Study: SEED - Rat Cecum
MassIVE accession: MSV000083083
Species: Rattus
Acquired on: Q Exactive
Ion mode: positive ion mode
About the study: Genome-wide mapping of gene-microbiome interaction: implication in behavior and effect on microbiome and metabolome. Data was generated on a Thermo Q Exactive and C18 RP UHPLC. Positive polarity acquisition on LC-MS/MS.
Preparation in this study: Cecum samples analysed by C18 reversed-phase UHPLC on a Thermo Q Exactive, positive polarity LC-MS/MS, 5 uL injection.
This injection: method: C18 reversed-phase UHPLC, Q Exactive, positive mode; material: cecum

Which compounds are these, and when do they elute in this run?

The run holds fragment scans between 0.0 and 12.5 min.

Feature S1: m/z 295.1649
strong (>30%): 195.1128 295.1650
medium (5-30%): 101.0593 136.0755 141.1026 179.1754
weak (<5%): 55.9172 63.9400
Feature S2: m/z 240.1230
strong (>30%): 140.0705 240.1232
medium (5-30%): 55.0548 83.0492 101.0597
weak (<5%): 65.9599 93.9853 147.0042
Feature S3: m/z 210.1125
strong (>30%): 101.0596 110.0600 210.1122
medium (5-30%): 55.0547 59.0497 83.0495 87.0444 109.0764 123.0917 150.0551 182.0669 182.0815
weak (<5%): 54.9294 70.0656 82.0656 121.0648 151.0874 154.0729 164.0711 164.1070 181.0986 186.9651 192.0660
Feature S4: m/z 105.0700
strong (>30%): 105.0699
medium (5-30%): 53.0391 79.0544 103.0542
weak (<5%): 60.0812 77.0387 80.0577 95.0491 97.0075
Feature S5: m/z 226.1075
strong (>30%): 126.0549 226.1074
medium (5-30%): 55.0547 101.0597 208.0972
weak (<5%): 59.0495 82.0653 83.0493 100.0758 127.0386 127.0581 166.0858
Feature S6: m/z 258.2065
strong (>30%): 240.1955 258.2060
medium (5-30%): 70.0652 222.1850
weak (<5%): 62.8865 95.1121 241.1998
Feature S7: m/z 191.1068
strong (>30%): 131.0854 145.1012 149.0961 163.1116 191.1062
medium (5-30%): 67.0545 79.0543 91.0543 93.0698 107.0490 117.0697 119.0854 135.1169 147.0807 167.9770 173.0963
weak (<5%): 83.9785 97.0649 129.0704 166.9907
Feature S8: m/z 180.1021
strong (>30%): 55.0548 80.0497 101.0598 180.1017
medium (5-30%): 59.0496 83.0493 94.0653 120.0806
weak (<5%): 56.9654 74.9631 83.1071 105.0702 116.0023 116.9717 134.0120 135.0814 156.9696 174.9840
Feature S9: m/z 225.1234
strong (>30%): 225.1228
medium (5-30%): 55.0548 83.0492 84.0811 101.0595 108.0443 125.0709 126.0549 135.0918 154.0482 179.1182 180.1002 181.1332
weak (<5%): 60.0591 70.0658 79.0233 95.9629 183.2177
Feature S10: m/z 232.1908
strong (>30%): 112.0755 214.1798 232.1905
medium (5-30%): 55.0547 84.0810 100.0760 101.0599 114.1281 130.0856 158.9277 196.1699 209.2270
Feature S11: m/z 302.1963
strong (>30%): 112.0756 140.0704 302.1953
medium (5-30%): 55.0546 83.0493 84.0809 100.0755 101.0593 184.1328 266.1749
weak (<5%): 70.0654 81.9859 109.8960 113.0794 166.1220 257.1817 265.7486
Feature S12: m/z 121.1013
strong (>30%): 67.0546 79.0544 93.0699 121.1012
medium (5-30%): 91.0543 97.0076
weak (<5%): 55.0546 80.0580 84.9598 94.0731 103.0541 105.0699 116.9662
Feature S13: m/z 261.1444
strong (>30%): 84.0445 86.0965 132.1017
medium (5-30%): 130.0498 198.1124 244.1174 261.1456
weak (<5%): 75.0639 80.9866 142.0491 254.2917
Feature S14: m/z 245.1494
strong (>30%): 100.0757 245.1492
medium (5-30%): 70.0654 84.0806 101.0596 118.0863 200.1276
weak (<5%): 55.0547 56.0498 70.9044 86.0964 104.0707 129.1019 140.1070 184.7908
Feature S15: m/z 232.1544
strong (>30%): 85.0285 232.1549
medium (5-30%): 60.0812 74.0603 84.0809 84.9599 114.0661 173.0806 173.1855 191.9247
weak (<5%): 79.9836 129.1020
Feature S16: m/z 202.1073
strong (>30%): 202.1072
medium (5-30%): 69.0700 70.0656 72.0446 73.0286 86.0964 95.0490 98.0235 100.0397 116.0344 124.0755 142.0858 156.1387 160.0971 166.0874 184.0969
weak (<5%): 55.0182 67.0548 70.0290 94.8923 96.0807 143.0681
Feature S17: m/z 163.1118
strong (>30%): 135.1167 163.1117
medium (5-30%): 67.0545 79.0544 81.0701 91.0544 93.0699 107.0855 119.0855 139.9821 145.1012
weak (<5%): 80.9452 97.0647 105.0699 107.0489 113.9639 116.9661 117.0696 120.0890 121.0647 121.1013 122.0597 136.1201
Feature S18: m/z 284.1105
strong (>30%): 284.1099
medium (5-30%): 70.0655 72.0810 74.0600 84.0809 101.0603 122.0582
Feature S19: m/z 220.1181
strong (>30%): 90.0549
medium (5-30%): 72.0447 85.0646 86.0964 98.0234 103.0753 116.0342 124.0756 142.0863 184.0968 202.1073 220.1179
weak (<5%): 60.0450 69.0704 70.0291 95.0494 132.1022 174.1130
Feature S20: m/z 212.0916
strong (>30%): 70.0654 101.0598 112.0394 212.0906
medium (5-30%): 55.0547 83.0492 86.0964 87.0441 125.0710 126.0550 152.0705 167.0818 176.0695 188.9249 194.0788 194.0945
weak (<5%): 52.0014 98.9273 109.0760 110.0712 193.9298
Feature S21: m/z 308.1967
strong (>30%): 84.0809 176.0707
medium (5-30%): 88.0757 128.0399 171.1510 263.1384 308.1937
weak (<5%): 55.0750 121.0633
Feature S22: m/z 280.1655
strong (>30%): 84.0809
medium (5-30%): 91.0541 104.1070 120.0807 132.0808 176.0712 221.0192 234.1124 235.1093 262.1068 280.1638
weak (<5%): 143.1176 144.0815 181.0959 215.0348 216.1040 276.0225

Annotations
S1 (295.1649): Peaks explained: 195.1128 C10H15N2O2+, 141.1026 C7H13N2O+, 136.0755 C8H10NO+, 101.0593 C5H9O2+. The ion is C15H23N2O4+. Observed at 2.0 min.
S2 (240.1230): The ion is C12H18NO4+. Observed at 1.0 min.
Candidates for C12H17NO4 [M+H]+, with the chance of each: CCc1c(O)c(=O)ccn1CCCCC(=O)O (in silico): 0.17; other: 0.83
S3 (210.1125): Main product ions: 110.0600 C6H8NO+, 101.0596 C5H9O2+, 83.0495 C5H7O+, 55.0547 C4H7+. The ion is C11H16NO3+. Observed at 0.5 min.
S4 (105.0700): The ion is C8H9+. Observed at 0.6 min.
S5 (226.1075): Fragments: 208.0972 C11H14NO3+, 126.0549 C6H8NO2+, 101.0597 C5H9O2+, 55.0547 C4H7+. Ion C11H16NO4+, likely [M+H]+ of C11H15NO4; structure open. Observed at 0.7 min.
Candidates for C11H15NO4 [M+H]+, with the chance of each: 5-(3-hydroxy-2-methyl-4-oxo-1-pyridinyl)pentanoic acid, Cc1c(O)c(=O)ccn1CCCCC(=O)O: 0.17; Cc1cc(O)cc(=O)n1CCCCC(=O)O (in silico): 0.06; other: 0.77
S6 (258.2065): Ion C14H28NO3+, likely [M+H]+ of C14H27NO3; structure open. Observed at 2.6 min.
Candidates for C14H27NO3 [M+H]+, with the chance of each: CC1NC(CCCCCCCC(=O)O)CCC1O: 0.21; other: 0.79
S7 (191.1068): The ion is C12H15O2+. Observed at 2.7 min.
S8 (180.1021): The ion is C10H14NO2+. Observed at 2.4 min.
Candidates for C10H14NO2 [M]+, with the chance of each: carboxybutylpyridinium, O=C(O)CCCC[n+]1ccccc1: 0.29; other: 0.71
S9 (225.1234): Ion C11H17N2O3+, likely [M+H]+ of C11H16N2O3; structure open. Observed at 0.4 min.
S10 (232.1908): Ion C12H26NO3+, likely [M+H]+ of C12H25NO3; structure open. Observed at 2.7 min.
S11 (302.1963): Ion C15H28NO5+, likely [M+H]+ of C15H27NO5; structure open. Observed at 2.6 min.
S12 (121.1013): The ion is C9H13+. Observed at 2.7 min.
S13 (261.1444): Neutral formula C11H20N2O5 ([M+H]+); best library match gamma-Glutamylleucine, SMILES CC(C)CC(N=C(O)CCC(N)C(=O)O)C(=O)O. Regioisomers cannot be ruled out by MS2. Observed at 1.0 min.
S14 (245.1494): The ion is C11H21N2O4+. Observed at 0.5 min.
S15 (232.1544): [M+H]+ of CAR 4:0, C11H21NO4 (rule-based lipid annotation). Observed at 0.6 min.
S16 (202.1073): The ion is C9H16NO4+. Likely class: Organooxygen compounds. Observed at 0.5 min.
S17 (163.1118): The ion is C11H15O+. Observed at 2.7 min.
S18 (284.1105): The ion is C11H19NNaO6+. Another ion of the same compound would help confirm this. Observed at 0.5 min.
S19 (220.1181): Losses: H2O (water) to 202.1073, H4O2 (two waters) to 184.0968. [M+H]+, C9H17NO5, CC(C)(CO)C(O)C(=O)NCCC(=O)O, pantothenic acid [level 2]. Observed at 0.5 min.
S20 (212.0916): Ion C10H14NO4+, likely [M+H]+ of C10H13NO4; structure open. Observed at 0.4 min.
S21 (308.1967): The ion is C16H26N3O3+. Observed at 2.1 min.
S22 (280.1655): The ion is C14H22N3O3+. Observed at 0.5 min.
